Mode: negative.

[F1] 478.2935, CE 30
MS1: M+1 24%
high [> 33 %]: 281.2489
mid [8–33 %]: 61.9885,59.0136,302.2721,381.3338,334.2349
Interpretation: Composition C23H45NO7P-; not identified further. Estimated probability 1.00. RT = 236 s.
Peak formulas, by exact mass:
- 59.0136 = C2H3O2-
- 281.2489 = C18H33O2-

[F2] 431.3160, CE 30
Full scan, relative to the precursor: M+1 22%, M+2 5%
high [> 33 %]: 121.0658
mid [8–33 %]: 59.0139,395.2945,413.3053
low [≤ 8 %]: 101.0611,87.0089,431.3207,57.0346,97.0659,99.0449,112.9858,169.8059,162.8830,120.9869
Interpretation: C27H43O4-; most likely C27H44O4 as [M-H]-. No structure assigned. Likely class: Steroids and steroid derivatives. Estimated probability 0.94. RT = 239 s.
Ranked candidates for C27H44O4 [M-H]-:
- 0.10 CC(C)CC=CC(C)C1CCC2C3CC(O)C4(O)CC(O)CC(=O)C4(C)C3CCC12C
- 0.07 C=C1C(=CC=C2CCCC3(C)C2CCC3C(C)CCC(O)C(C)C)CC(O)(O)CC1O
- 0.05 C=C1C(=CC=C2CC(O)CC3(C)C2CCC3C(C)CCCC(C)(C)O)CC(O)CC1O
- 0.78 something else
Peak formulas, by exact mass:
- 57.0346 = C3H5O-
- 59.0139 = C2H3O2-
- 87.0089 = C3H3O3-
- 97.0659 = C6H9O-
- 99.0449 = C5H7O2-
- 101.0611 = C5H9O2-
- 121.0658 = C8H9O-
- 395.2945 = C27H39O2-
- 413.3053 = C27H41O3-
- 431.3207 = C27H43O4- precursor

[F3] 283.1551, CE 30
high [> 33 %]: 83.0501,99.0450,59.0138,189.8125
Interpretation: Composition C15H23O5-; not identified further. Estimated probability 0.96. RT = 241 s.
Peak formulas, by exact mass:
- 59.0138 = C2H3O2-
- 83.0501 = C5H7O-
- 99.0450 = C5H7O2-

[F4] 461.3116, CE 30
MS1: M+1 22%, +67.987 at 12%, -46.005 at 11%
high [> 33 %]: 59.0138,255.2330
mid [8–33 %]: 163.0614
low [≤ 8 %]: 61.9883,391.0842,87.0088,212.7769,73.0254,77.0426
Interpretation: Composition C24H45O8-; not identified further. This ion alone may not settle the call. Estimated probability 0.96. RT = 243 s.
Peak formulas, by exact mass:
- 59.0138 = C2H3O2-
- 87.0088 = C3H3O3-
- 163.0614 = C6H11O5-
- 255.2330 = C16H31O2-

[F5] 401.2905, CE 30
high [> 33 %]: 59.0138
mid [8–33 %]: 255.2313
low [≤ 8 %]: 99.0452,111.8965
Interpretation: Composition C22H41O6-; not identified further. Estimated probability 0.97. RT = 244 s.
Peak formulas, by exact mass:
- 59.0138 = C2H3O2-
- 99.0452 = C5H7O2-

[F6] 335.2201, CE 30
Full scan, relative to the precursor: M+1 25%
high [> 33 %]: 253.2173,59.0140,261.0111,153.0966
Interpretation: Composition C18H32NaO4-; not identified further. This ion alone may not settle the call. Estimated probability 0.93. RT = 244 s.
Peak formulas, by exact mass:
- 59.0140 = C2H3O2-
- 253.2173 = C16H29O2-

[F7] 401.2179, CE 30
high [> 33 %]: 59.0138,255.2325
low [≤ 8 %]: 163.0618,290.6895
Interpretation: Composition C20H33O8-; not identified further. Estimated probability 0.97. RT = 245 s.
Peak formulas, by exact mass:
- 59.0138 = C2H3O2-
- 163.0618 = C6H11O5-
- 255.2325 = C16H31O2-

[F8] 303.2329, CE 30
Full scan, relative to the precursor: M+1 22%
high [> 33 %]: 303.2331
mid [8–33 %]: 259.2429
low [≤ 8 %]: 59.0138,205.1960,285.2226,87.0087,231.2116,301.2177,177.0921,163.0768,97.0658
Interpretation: FA 20:4, C20H32O2, [M-H]- (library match). Double-bond position and branching are not determined. Compound class: fatty acid. RT = 246 s.
Peak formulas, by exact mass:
- 59.0138 = C2H3O2-
- 163.0768 = C10H11O2-
- 177.0921 = C11H13O2-
- 205.1960 = C15H25-
- 231.2116 = C17H27-
- 259.2429 = C19H31-
- 285.2226 = C20H29O-
- 303.2331 = C20H31O2- precursor

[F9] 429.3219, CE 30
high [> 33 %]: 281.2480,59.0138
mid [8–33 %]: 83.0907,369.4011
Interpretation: Composition C24H45O6-; not identified further. Estimated probability 0.97. RT = 247 s.
Peak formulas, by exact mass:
- 59.0138 = C2H3O2-
- 281.2480 = C18H33O2-

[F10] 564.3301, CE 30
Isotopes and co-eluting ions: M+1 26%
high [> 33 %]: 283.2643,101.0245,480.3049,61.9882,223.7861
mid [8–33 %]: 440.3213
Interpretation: Composition C27H51NO9P-; not identified further. Estimated probability 1.00. RT = 247 s.
Peak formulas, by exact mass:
- 101.0245 = C4H5O3-
- 283.2643 = C18H35O2-

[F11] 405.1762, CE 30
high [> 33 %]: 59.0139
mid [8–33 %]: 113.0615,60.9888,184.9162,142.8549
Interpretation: Composition C18H29O10-; not identified further. Estimated probability 0.90. RT = 253 s.
Peak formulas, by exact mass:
- 59.0139 = C2H3O2-
- 113.0615 = C6H9O2-

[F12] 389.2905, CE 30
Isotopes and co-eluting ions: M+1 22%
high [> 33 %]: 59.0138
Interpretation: Composition C21H41O6-; not identified further. Estimated probability 0.92. RT = 255 s.
Peak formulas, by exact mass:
- 59.0138 = C2H3O2-

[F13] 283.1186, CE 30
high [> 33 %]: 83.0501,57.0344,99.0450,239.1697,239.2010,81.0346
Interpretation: Composition C14H19O6-; not identified further. Estimated probability 0.99. RT = 256 s.
Ranked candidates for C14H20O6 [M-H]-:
- 0.18 Clonostachydiol, CC1CCC(O)C=CC(=O)OC(C)C(O)C=CC(=O)O1
- 0.04 10-epi-colletodiol, CC1CC=CC(=O)OC(C)CC(O)C(O)C=CC(=O)O1
- 0.78 something else
Peak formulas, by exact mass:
- 57.0344 = C3H5O-
- 81.0346 = C5H5O-
- 83.0501 = C5H7O-
- 99.0450 = C5H7O2-

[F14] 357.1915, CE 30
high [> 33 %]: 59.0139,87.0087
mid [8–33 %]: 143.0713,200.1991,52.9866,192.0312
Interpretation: Composition C18H29O7-; not identified further. Estimated probability 0.99. RT = 256 s.
Peak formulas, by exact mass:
- 59.0139 = C2H3O2-
- 87.0087 = C3H3O3-
- 143.0713 = C7H11O3-

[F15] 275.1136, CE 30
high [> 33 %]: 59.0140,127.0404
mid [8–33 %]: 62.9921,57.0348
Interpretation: Composition C12H19O7-; not identified further. Estimated probability 0.91. RT = 256 s.
Peak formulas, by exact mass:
- 57.0348 = C3H5O-
- 59.0140 = C2H3O2-
- 127.0404 = C6H7O3-

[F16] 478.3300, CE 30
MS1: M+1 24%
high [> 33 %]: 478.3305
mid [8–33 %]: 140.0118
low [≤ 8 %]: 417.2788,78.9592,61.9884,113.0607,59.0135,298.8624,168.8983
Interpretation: Composition C24H49NO6P-; not identified further. Likely class: Glycerophospholipids. Estimated probability 0.98. RT = 257 s.
Peak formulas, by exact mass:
- 59.0135 = C2H3O2-
- 78.9592 = O3P-
- 113.0607 = C6H9O2-
- 140.0118 = C2H7NO4P-
- 417.2788 = C22H42O5P-
- 478.3305 = C24H49NO6P- precursor

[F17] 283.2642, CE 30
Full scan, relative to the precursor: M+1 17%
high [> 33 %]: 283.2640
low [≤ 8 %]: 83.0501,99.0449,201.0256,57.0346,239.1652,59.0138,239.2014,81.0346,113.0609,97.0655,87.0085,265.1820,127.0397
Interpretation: C18H35O2-; most likely C18H36O2 as [M-H]-. No structure assigned. Likely class: Fatty Acyls. Estimated probability 0.92. RT = 260 s.
Peak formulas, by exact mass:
- 57.0346 = C3H5O-
- 59.0138 = C2H3O2-
- 81.0346 = C5H5O-
- 83.0501 = C5H7O-
- 97.0655 = C6H9O-
- 99.0449 = C5H7O2-
- 113.0609 = C6H9O2-
- 239.2014 = C15H27O2-
- 283.2640 = C18H35O2- precursor

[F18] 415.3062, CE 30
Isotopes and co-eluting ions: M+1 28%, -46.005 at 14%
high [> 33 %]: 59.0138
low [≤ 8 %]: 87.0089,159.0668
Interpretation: Composition C23H43O6-; not identified further. Estimated probability 0.95. RT = 262 s.
Peak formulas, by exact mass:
- 59.0138 = C2H3O2-
- 87.0089 = C3H3O3-

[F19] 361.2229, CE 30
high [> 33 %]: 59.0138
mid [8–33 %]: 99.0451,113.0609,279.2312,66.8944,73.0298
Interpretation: Composition C18H33O7-; not identified further. Estimated probability 0.99. RT = 262 s.
Peak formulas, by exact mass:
- 59.0138 = C2H3O2-
- 73.0298 = C3H5O2-
- 99.0451 = C5H7O2-
- 113.0609 = C6H9O2-

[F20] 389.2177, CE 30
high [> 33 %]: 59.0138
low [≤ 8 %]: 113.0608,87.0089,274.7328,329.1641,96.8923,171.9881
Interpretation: Composition C19H33O8-; not identified further. Estimated probability 0.95. RT = 264 s.
Peak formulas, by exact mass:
- 59.0138 = C2H3O2-
- 87.0089 = C3H3O3-
- 113.0608 = C6H9O2-

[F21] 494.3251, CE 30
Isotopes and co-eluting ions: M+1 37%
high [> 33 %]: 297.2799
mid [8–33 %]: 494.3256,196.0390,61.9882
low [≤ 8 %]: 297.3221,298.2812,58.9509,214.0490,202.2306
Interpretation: Lipid: LPE 19:0 (C24H50NO7P, [M-H]-). RT = 265 s.
Peak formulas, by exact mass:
- 196.0390 = C5H11NO5P-
- 297.2799 = C19H37O2-
- 494.3256 = C24H49NO7P- precursor

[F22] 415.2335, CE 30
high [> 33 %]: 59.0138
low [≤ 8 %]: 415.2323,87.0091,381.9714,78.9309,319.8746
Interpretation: Composition C21H35O8-; not identified further. Estimated probability 0.95. RT = 265 s.
Peak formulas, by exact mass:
- 59.0138 = C2H3O2-
- 87.0091 = C3H3O3-
- 415.2323 = C21H35O8- precursor

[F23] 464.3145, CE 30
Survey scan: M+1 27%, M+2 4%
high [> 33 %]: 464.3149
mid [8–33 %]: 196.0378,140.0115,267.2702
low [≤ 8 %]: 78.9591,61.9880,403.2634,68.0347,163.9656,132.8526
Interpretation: Composition C23H47NO6P-; not identified further. Likely class: Glycerophospholipids. Estimated probability 1.00. RT = 267 s.
Peak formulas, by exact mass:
- 78.9591 = O3P-
- 140.0115 = C2H7NO4P-
- 196.0378 = C5H11NO5P-
- 267.2702 = C18H35O-
- 464.3149 = C23H47NO6P- precursor

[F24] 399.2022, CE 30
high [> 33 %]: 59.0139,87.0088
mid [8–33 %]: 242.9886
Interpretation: Composition C20H31O8-; not identified further. Estimated probability 0.90. RT = 270 s.
Peak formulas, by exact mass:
- 59.0139 = C2H3O2-
- 87.0088 = C3H3O3-

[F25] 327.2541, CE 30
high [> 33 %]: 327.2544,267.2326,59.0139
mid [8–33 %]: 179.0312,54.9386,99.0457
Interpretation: Composition C19H35O4-; not identified further. Estimated probability 0.95. RT = 276 s.
Peak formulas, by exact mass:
- 59.0139 = C2H3O2-
- 99.0457 = C5H7O2-
- 267.2326 = C17H31O2-
- 327.2544 = C19H35O4- precursor

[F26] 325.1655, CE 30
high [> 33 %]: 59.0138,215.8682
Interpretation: Composition C17H25O6-; not identified further. This ion alone may not settle the call. Estimated probability 0.97. RT = 279 s.
Peak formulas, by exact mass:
- 59.0138 = C2H3O2-

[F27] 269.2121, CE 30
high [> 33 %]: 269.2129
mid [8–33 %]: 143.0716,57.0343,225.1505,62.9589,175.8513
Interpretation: Composition C16H29O3-; not identified further. Estimated probability 0.92. RT = 288 s.
Peak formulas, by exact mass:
- 57.0343 = C3H5O-
- 143.0716 = C7H11O3-
- 225.1505 = C13H21O3-
- 269.2129 = C16H29O3- precursor

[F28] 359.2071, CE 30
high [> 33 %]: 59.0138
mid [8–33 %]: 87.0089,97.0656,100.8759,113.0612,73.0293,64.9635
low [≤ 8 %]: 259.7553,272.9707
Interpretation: Composition C18H31O7-; not identified further. Estimated probability 0.98. RT = 290 s.
Peak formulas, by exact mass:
- 59.0138 = C2H3O2-
- 73.0293 = C3H5O2-
- 87.0089 = C3H3O3-
- 97.0656 = C6H9O-
- 113.0612 = C6H9O2-

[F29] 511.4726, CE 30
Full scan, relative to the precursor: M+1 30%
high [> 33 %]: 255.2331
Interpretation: Composition C32H63O4-; not identified further. Estimated probability 0.99. RT = 291 s.
Peak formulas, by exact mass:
- 255.2331 = C16H31O2-

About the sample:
Sample origin: Caenorhabditis elegans
Instrument: Thermo Orbitrap ID-X Tribrid
This injection: time: day 1 adult; medium: NGM plates with OP50, 51 mM NaCl; genotype: osm-8(dr170) mutant; method: negative mode lipidomics, C18; material: whole worms (day 1 adults); chromatography: Reversed phase; Thermo Accucore Vanquish C18+ UHPLC (100 x 2.1mm, 1.5um)
Study: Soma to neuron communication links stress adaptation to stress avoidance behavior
